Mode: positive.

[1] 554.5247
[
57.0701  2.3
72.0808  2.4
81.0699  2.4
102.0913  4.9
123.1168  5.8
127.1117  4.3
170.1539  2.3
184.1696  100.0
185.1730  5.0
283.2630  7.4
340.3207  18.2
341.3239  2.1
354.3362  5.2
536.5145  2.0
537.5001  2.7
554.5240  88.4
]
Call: Best ion formula, uncertain: C33H68N3O3+. This ion alone may not settle the call. tR 7.9 min.
Peak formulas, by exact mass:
102.0913 C5H12NO+
123.1168 C9H15+
127.1117 C8H15O+
184.1696 C11H22NO+
283.2630 C18H35O2+
340.3207 C21H42NO2+
354.3362 C22H44NO2+
554.5240 C33H68N3O3+ precursor

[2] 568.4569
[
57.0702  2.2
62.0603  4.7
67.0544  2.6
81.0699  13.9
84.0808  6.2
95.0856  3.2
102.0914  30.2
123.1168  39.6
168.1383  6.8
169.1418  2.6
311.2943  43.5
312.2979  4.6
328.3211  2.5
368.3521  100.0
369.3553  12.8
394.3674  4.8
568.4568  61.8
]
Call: Ion C33H62NO6+, likely [M+H]+ of C33H61NO6; structure open. tR 8.2 min.
Ranked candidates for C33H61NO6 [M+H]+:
CCCCCCCCCCCCCCCCCC(=O)OCCN1C(C)(C)CC(OC(=O)CCC(=O)O)CC1(C)C (in silico) 0.22
not listed 0.78
Peak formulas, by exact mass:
62.0603 C2H8NO+
81.0699 C6H9+
84.0808 C5H10N+
102.0914 C5H12NO+
123.1168 C9H15+
168.1383 C10H18NO+
311.2943 C20H39O2+
368.3521 C23H46NO2+
394.3674 C25H48NO2+
568.4568 C33H62NO6+ precursor

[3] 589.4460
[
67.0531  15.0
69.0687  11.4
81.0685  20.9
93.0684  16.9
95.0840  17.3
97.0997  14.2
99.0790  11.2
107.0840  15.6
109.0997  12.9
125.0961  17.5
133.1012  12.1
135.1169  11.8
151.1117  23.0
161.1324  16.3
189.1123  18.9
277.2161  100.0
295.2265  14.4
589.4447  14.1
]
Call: Ion formula C36H61O6+; adduct and structure open. tR 8.1 min.
Peak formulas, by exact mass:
125.0961 C8H13O+
151.1117 C10H15O+
161.1324 C12H17+
189.1123 C9H17O4+
277.2161 C18H29O2+
295.2265 C18H31O3+
589.4447 C36H61O6+ precursor

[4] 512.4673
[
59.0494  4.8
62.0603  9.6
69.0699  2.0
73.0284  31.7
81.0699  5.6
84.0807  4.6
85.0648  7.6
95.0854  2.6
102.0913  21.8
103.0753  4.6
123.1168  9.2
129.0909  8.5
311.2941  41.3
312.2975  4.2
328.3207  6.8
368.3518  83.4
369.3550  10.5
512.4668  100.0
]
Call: Ion formula C31H62NO4+; adduct and structure open. tR 8.0 min.
Peak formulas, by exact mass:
59.0494 C3H7O+
62.0603 C2H8NO+
73.0284 C3H5O2+
81.0699 C6H9+
84.0807 C5H10N+
85.0648 C5H9O+
102.0913 C5H12NO+
103.0753 C5H11O2+
123.1168 C9H15+
129.0909 C7H13O2+
311.2941 C20H39O2+
328.3207 C20H42NO2+
368.3518 C23H46NO2+
512.4668 C31H62NO4+ precursor

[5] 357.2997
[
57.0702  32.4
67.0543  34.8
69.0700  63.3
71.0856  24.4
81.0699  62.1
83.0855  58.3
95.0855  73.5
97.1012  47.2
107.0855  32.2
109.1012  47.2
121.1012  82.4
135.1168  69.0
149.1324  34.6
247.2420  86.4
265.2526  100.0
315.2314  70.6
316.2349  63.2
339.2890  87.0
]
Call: [M+H]+ of MG 18:1, C21H40O4; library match, given at the level the spectrum supports. tR 8.0 min.
Peak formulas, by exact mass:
57.0702 C4H9+
67.0543 C5H7+
69.0700 C5H9+
71.0856 C5H11+
81.0699 C6H9+
83.0855 C6H11+
95.0855 C7H11+
97.1012 C7H13+
107.0855 C8H11+
109.1012 C8H13+
149.1324 C11H17+
247.2420 C18H31+
265.2526 C18H33O+ (C3H8O3 lost)
339.2890 C21H39O3+ (H2O lost)

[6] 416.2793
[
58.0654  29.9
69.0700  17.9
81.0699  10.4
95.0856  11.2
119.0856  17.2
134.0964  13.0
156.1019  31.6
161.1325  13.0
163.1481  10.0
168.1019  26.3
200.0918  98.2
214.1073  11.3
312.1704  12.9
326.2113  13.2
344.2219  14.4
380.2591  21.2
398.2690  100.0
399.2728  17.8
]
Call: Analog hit: a known compound | CCC(C)c1c(O)c(C(=O)C2C3C(C)CC(C)CC3C=CC2C2(C)OC2C)c(O)n1C | [M+H]+ | delta -14.0157 | -CH2. That gives C25H37NO4 ([M+H]+). The formula is firmer than the structure. tR 8.0 min.
Peak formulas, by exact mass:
69.0700 C5H9+
81.0699 C6H9+
95.0856 C7H11+
119.0856 C9H11+
156.1019 C8H14NO2+
161.1325 C12H17+
163.1481 C12H19+
168.1019 C9H14NO2+
200.0918 C9H14NO4+
214.1073 C10H16NO4+
326.2113 C21H28NO2+ (C4H10O2 lost)
344.2219 C21H30NO3+ (C4H8O lost)
380.2591 C25H34NO2+ (2 H2O lost)
398.2690 C25H36NO3+ (H2O lost)

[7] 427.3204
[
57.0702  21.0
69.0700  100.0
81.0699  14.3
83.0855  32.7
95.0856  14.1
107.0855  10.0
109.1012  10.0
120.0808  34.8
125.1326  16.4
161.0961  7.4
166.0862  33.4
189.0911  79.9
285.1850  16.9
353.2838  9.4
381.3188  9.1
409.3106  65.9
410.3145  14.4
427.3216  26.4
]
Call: Precursor ion composition C28H43O3+; no structure assigned. tR 8.1 min.
Peak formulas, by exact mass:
57.0702 C4H9+
69.0700 C5H9+
81.0699 C6H9+
83.0855 C6H11+
95.0856 C7H11+
107.0855 C8H11+
109.1012 C8H13+
125.1326 C9H17+
161.0961 C11H13O+
189.0911 C12H13O2+
285.1850 C19H25O2+
353.2838 C25H37O+ (C3H6O2 lost)
409.3106 C28H41O2+ (H2O lost)
427.3216 C28H43O3+ precursor

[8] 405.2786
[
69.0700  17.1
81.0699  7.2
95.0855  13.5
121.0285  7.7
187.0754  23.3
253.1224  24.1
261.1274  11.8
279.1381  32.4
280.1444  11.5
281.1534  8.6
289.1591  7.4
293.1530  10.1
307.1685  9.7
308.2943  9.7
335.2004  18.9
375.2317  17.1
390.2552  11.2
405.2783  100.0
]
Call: Best ion formula, uncertain: C28H37O2+. tR 8.0 min.
Peak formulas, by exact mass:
69.0700 C5H9+
81.0699 C6H9+
95.0855 C7H11+
121.0285 C7H5O2+
187.0754 C12H11O2+
253.1224 C17H17O2+
261.1274 C19H17O+
279.1381 C19H19O2+
281.1534 C19H21O2+
289.1591 C21H21O+
293.1530 C20H21O2+
307.1685 C21H23O2+ (C7H14 lost)
335.2004 C23H27O2+ (C5H10 lost)
375.2317 C26H31O2+ (C2H6 lost)
390.2552 C27H34O2+•
405.2783 C28H37O2+ precursor

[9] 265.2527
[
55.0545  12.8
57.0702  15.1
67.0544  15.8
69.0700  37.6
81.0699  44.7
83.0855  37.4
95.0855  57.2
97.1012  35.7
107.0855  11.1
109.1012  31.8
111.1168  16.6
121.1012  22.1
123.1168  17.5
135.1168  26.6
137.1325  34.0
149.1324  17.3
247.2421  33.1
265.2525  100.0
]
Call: Ion formula C18H33O+; adduct and structure open. tR 7.9 min.
Peak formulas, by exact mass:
55.0545 C4H7+
57.0702 C4H9+
67.0544 C5H7+
69.0700 C5H9+
81.0699 C6H9+
83.0855 C6H11+
95.0855 C7H11+
97.1012 C7H13+
107.0855 C8H11+
109.1012 C8H13+
111.1168 C8H15+
123.1168 C9H15+
137.1325 C10H17+
149.1324 C11H17+
247.2421 C18H31+ (H2O lost)
265.2525 C18H33O+ precursor

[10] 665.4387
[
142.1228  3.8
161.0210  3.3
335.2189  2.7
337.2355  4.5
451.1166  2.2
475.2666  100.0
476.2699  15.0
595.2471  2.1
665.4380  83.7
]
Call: Ion formula C39H62NaO7+; adduct and structure open. This ion alone may not settle the call. tR 8.2 min.
Peak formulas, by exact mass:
337.2355 C18H34NaO4+
475.2666 C25H40NaO7+
665.4380 C39H62NaO7+ precursor

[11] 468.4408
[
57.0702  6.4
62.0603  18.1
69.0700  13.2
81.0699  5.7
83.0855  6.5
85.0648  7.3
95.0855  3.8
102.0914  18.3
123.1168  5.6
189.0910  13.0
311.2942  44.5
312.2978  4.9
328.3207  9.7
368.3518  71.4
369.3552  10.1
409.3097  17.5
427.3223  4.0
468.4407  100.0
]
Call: Ion C29H58NO3+, likely [M+H]+ of C29H57NO3; structure open. tR 8.1 min.
Ranked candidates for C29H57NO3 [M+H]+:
CCCCCCCCCCCCCCCCCC(=O)OCCN1C(C)(C)CC(O)CC1(C)C 0.49
not listed 0.51
Peak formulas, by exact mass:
57.0702 C4H9+
62.0603 C2H8NO+
69.0700 C5H9+
81.0699 C6H9+
83.0855 C6H11+
85.0648 C5H9O+
95.0855 C7H11+
102.0914 C5H12NO+
123.1168 C9H15+
311.2942 C20H39O2+
328.3207 C20H42NO2+
368.3518 C23H46NO2+
468.4407 C29H58NO3+ precursor

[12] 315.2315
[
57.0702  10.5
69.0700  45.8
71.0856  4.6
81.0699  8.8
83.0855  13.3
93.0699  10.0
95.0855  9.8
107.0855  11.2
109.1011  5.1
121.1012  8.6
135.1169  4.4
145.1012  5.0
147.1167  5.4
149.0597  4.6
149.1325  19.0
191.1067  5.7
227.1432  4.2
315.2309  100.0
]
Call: Ion formula C21H31O2+; adduct and structure open. tR 8.1 min.
Peak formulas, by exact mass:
57.0702 C4H9+
69.0700 C5H9+
71.0856 C5H11+
81.0699 C6H9+
83.0855 C6H11+
93.0699 C7H9+
95.0855 C7H11+
107.0855 C8H11+
109.1011 C8H13+
145.1012 C11H13+
149.0597 C9H9O2+
149.1325 C11H17+
191.1067 C12H15O2+
227.1432 C16H19O+ (C5H12O lost)
315.2309 C21H31O2+ precursor

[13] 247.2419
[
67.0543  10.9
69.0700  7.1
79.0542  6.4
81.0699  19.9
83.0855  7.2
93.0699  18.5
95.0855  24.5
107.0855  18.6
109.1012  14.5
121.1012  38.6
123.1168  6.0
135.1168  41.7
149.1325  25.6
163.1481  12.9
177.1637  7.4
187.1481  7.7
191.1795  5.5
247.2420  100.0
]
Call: Ion formula C18H31+; adduct and structure open. tR 8.0 min.
Peak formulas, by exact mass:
67.0543 C5H7+
69.0700 C5H9+
79.0542 C6H7+
81.0699 C6H9+
83.0855 C6H11+
93.0699 C7H9+
95.0855 C7H11+
107.0855 C8H11+
109.1012 C8H13+
123.1168 C9H15+
149.1325 C11H17+ (C7H14 lost)
163.1481 C12H19+ (C6H12 lost)
177.1637 C13H21+ (C5H10 lost)
191.1795 C14H23+ (C4H8 lost)
247.2420 C18H31+ precursor

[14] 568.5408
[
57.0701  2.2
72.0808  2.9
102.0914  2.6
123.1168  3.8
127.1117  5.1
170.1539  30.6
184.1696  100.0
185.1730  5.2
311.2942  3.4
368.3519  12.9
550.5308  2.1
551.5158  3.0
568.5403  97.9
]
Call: C34H70N3O3+ fits the precursor and fragments; [M+H]+ of C34H69N3O3. Structure not assigned. tR 8.3 min.
Peak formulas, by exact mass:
127.1117 C8H15O+
170.1539 C10H20NO+
184.1696 C11H22NO+
368.3519 C23H46NO2+
568.5403 C34H70N3O3+ precursor

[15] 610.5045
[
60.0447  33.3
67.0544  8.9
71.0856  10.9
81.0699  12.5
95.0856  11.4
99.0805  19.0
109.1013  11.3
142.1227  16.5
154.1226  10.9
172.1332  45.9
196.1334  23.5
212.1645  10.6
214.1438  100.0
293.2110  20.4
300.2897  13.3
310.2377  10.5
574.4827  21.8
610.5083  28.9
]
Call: Ion formula C36H68NO6+; adduct and structure open. tR 8.2 min.
Peak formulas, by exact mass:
60.0447 C2H6NO+
67.0544 C5H7+
71.0856 C5H11+
81.0699 C6H9+
95.0856 C7H11+
99.0805 C6H11O+
109.1013 C8H13+
142.1227 C8H16NO+
154.1226 C9H16NO+
172.1332 C9H18NO2+
196.1334 C11H18NO2+
212.1645 C12H22NO2+
214.1438 C11H20NO3+
293.2110 C18H29O3+
300.2897 C18H38NO2+
310.2377 C18H32NO3+
574.4827 C36H64NO4+ (2 H2O lost)
610.5083 C36H68NO6+ precursor

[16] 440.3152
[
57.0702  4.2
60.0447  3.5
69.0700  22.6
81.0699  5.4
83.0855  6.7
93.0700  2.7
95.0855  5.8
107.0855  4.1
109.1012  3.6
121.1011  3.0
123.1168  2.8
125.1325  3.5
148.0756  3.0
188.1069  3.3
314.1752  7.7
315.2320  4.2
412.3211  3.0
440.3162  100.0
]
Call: Ion formula C28H42NO3+; adduct and structure open. tR 8.1 min.
Peak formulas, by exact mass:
57.0702 C4H9+
60.0447 C2H6NO+
69.0700 C5H9+
81.0699 C6H9+
83.0855 C6H11+
93.0700 C7H9+
95.0855 C7H11+
107.0855 C8H11+
109.1012 C8H13+
123.1168 C9H15+
125.1325 C9H17+
148.0756 C9H10NO+
188.1069 C12H14NO+
314.1752 C19H24NO3+
315.2320 C21H31O2+
412.3211 C27H42NO2+ (CO lost)
440.3162 C28H42NO3+ precursor

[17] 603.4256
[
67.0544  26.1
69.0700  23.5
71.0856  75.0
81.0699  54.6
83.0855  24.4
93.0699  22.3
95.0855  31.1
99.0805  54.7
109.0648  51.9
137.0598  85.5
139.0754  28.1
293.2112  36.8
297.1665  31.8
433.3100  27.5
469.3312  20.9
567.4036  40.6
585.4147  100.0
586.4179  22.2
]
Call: Best ion formula, uncertain: C36H59O7+. tR 8.2 min.
Peak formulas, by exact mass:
67.0544 C5H7+
69.0700 C5H9+
71.0856 C5H11+
81.0699 C6H9+
83.0855 C6H11+
93.0699 C7H9+
95.0855 C7H11+
99.0805 C6H11O+
109.0648 C7H9O+
137.0598 C8H9O2+
139.0754 C8H11O2+
293.2112 C18H29O3+
469.3312 C30H45O4+
567.4036 C36H55O5+ (2 H2O lost)
585.4147 C36H57O6+ (H2O lost)

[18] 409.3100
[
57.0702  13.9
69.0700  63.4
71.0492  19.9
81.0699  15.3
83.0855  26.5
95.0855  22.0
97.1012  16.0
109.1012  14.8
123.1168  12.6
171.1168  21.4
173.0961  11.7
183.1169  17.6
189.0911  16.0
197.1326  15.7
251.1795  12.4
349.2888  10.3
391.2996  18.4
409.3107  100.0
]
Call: Ion formula C28H41O2+; adduct and structure open. tR 8.2 min.
Peak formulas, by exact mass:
57.0702 C4H9+
69.0700 C5H9+
71.0492 C4H7O+
81.0699 C6H9+
83.0855 C6H11+
95.0855 C7H11+
97.1012 C7H13+
109.1012 C8H13+
123.1168 C9H15+
171.1168 C13H15+
173.0961 C12H13O+
183.1169 C14H15+
189.0911 C12H13O2+
197.1326 C15H17+
251.1795 C19H23+
349.2888 C26H37+ (C2H4O2 lost)
391.2996 C28H39O+ (H2O lost)
409.3107 C28H41O2+ precursor

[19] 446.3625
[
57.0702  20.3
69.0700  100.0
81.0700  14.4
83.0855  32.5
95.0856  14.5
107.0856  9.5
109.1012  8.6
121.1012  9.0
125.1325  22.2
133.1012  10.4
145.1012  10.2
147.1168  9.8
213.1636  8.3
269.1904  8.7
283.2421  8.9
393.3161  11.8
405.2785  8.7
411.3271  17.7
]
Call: Ion C28H48NO3+, likely [M+NH4]+ of C28H44O3; structure open. tR 8.1 min.
Ranked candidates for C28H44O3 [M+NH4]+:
Ergosterol peroxide, CC(C)C(C)C=CC(C)C1CCC2C1(C)CCC1C23C=CC2(CC(O)CCC12C)OO3 0.30
not listed 0.70
Peak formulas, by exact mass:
57.0702 C4H9+
69.0700 C5H9+
81.0700 C6H9+
83.0855 C6H11+
95.0856 C7H11+
107.0856 C8H11+
109.1012 C8H13+
125.1325 C9H17+
145.1012 C11H13+
213.1636 C16H21+
283.2421 C21H31+
393.3161 C28H41O+ (2 H2O + NH3 lost)
411.3271 C28H43O2+ (H2O + NH3 lost)

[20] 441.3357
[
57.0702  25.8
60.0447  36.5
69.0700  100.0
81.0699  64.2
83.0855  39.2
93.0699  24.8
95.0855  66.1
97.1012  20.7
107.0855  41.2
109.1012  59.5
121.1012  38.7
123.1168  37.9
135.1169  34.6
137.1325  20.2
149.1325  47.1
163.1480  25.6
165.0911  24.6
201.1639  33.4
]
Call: Ion formula C29H45O3+; adduct and structure open. tR 8.1 min.
Peak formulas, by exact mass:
57.0702 C4H9+
69.0700 C5H9+
81.0699 C6H9+
83.0855 C6H11+
93.0699 C7H9+
95.0855 C7H11+
97.1012 C7H13+
107.0855 C8H11+
109.1012 C8H13+
123.1168 C9H15+
137.1325 C10H17+
149.1325 C11H17+
163.1480 C12H19+
165.0911 C10H13O2+
201.1639 C15H21+

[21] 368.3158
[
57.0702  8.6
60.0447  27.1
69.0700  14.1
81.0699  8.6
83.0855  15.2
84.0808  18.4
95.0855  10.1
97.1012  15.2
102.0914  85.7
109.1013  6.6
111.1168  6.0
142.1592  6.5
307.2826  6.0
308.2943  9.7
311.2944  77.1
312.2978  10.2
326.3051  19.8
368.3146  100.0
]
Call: Ion formula C22H42NO3+; adduct and structure open. tR 8.0 min.
Peak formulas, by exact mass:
57.0702 C4H9+
60.0447 C2H6NO+
69.0700 C5H9+
81.0699 C6H9+
83.0855 C6H11+
84.0808 C5H10N+
95.0855 C7H11+
97.1012 C7H13+
102.0914 C5H12NO+
109.1013 C8H13+
111.1168 C8H15+
142.1592 C9H20N+
308.2943 C20H38NO+ (C2H4O2 lost)
311.2944 C20H39O2+ (C2H3NO lost)
326.3051 C20H40NO2+ (C2H2O lost)
368.3146 C22H42NO3+ precursor

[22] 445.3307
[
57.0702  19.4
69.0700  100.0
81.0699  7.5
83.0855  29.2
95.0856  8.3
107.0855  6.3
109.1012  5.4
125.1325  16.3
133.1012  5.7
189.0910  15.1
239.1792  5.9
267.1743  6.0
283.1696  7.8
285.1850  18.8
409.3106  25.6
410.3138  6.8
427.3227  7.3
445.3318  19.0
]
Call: Ion C28H45O4+, likely [M+H]+ of C28H44O4; structure open. tR 8.1 min.
Ranked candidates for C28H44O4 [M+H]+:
3beta,5alpha,9alpha-trihydroxyergosta-7,22-dien-6-one, CC(C)C(C)C=CC(C)C1CCC2C3=CC(=O)C4(O)CC(O)CCC4(C)C3(O)CCC21C 0.32
CC(C)C(C)C=CC(C)C1CCC2C1(C)CCC1C23OOC2(C=C3O)CC(O)CCC12C 0.07
5,9-Epidioxy-3-hydroxyergost-7-en-6-one, CC(C)C(C)CCC(C)C1CCC2C3=CC(=O)C45CC(O)CCC4(C)C3(CCC21C)OO5 0.04
CC(C)C(C)C=CC(C)C1CCC2C1(C)CCC1C23OOC2(CC(O)CCC12C)C1OC13 0.03
not listed 0.54
Peak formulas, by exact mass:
57.0702 C4H9+
69.0700 C5H9+
81.0699 C6H9+
83.0855 C6H11+
95.0856 C7H11+
107.0855 C8H11+
109.1012 C8H13+
125.1325 C9H17+
189.0910 C12H13O2+
239.1792 C18H23+
285.1850 C19H25O2+
409.3106 C28H41O2+ (2 H2O lost)
445.3318 C28H45O4+ precursor

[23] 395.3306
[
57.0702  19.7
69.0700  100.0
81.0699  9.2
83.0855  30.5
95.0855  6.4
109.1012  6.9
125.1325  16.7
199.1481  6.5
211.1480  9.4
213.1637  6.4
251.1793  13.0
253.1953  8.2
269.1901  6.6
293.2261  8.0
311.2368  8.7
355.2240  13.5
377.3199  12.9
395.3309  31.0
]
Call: Ion C28H43O+, likely [M+H]+ of C28H42O; structure open. tR 7.9 min.
Ranked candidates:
CC(C)C(C)C=CC(C)C1CC=C2C3=C(CCC21C)C1(C)CCC(O)CC1=CC3 as [M+H]+ 0.34
Cerevisterol, CC(C)C(C)C=CC(C)C1CCC2C3=CC(O)C4(O)CC(O)CCC4(C)C3CCC21C as [M+H-2H2O]+ 0.14
not listed 0.52
Peak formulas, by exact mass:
57.0702 C4H9+
69.0700 C5H9+
81.0699 C6H9+
83.0855 C6H11+
95.0855 C7H11+
109.1012 C8H13+
125.1325 C9H17+
199.1481 C15H19+
211.1480 C16H19+
213.1637 C16H21+
251.1793 C19H23+
253.1953 C19H25+
269.1901 C19H25O+
293.2261 C22H29+
311.2368 C22H31O+ (C6H12 lost)
377.3199 C28H41+ (H2O lost)
395.3309 C28H43O+ precursor

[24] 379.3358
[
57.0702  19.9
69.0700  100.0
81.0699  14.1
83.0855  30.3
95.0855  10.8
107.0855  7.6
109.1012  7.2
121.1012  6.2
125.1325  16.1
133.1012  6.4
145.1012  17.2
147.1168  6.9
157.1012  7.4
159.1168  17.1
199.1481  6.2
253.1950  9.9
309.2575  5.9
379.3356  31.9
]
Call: Ion formula C28H43+; adduct and structure open. Likely class: Steroids and steroid derivatives. tR 8.0 min.
Peak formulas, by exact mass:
57.0702 C4H9+
69.0700 C5H9+
81.0699 C6H9+
83.0855 C6H11+
95.0855 C7H11+
107.0855 C8H11+
109.1012 C8H13+
125.1325 C9H17+
145.1012 C11H13+
157.1012 C12H13+
159.1168 C12H15+
199.1481 C15H19+
253.1950 C19H25+
309.2575 C23H33+ (C5H10 lost)
379.3356 C28H43+ precursor

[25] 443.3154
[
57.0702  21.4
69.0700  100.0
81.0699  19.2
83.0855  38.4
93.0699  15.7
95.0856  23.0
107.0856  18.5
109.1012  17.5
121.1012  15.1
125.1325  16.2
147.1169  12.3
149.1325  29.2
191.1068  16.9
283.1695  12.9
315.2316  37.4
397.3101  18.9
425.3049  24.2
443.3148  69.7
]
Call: Level 3: related to the [M+H]+ ion of Ergosterol peroxide, CC(C)C(C)C=CC(C)C1CCC2C1(C)CCC1C23C=CC2(CC(O)CCC12C)OO3, with +O -H2 (+13.9793 Da). Ion C28H43O4+, neutral C28H42O4. The link is tentative. tR 8.3 min.
Peak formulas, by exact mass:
57.0702 C4H9+
69.0700 C5H9+
81.0699 C6H9+
83.0855 C6H11+
93.0699 C7H9+
95.0856 C7H11+
107.0856 C8H11+
109.1012 C8H13+
149.1325 C11H17+
191.1068 C12H15O2+
283.1695 C19H23O2+
425.3049 C28H41O3+ (H2O lost)
443.3148 C28H43O4+ precursor

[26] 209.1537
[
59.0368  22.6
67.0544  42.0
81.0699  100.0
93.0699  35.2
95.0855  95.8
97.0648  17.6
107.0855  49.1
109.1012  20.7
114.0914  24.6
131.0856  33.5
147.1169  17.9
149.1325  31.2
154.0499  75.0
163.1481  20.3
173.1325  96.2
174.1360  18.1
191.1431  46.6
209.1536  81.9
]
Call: Ion formula C13H21O2+; adduct and structure open. tR 8.3 min.
Peak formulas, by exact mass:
67.0544 C5H7+
81.0699 C6H9+
93.0699 C7H9+
95.0855 C7H11+
97.0648 C6H9O+
107.0855 C8H11+
109.1012 C8H13+
131.0856 C10H11+ (C3H10O2 lost)
149.1325 C11H17+ (C2H4O2 lost)
163.1481 C12H19+ (CH2O2 lost)
173.1325 C13H17+ (2 H2O lost)
191.1431 C13H19O+ (H2O lost)
209.1536 C13H21O2+ precursor

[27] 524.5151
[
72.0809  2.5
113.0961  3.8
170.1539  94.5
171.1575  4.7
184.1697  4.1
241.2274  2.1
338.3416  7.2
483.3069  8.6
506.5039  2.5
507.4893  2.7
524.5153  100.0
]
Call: Ion C32H66N3O2+, likely [M+H]+ of C32H65N3O2; structure open. Likely class: Fatty Acyls. tR 8.1 min.
Peak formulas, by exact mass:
113.0961 C7H13O+
170.1539 C10H20NO+
184.1697 C11H22NO+
338.3416 C22H44NO+
524.5153 C32H66N3O2+ precursor

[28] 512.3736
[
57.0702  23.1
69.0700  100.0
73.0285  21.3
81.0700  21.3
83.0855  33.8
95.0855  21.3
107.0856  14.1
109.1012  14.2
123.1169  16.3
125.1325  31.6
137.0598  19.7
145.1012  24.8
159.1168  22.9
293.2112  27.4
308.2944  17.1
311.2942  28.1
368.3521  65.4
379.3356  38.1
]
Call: Best ion formula, uncertain: C32H50NO4+. tR 8.1 min.
Peak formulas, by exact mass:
57.0702 C4H9+
69.0700 C5H9+
73.0285 C3H5O2+
81.0700 C6H9+
83.0855 C6H11+
95.0855 C7H11+
107.0856 C8H11+
109.1012 C8H13+
123.1169 C9H15+
125.1325 C9H17+
137.0598 C8H9O2+
145.1012 C11H13+
159.1168 C12H15+
293.2112 C18H29O3+
308.2944 C20H38NO+
311.2942 C20H39O2+
379.3356 C28H43+

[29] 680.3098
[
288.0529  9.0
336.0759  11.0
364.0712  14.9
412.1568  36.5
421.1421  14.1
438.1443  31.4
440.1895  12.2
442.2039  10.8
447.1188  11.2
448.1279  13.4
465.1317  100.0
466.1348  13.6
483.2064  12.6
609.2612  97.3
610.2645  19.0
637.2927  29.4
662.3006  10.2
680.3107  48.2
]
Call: No annotation. tR 8.3 min.

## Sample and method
Organism: Alternaria
Instrument: Q Exactive
Sample: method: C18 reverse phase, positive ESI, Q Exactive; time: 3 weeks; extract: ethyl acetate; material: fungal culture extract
Study: Chemical and Genetic Fungal Diversity
Accession: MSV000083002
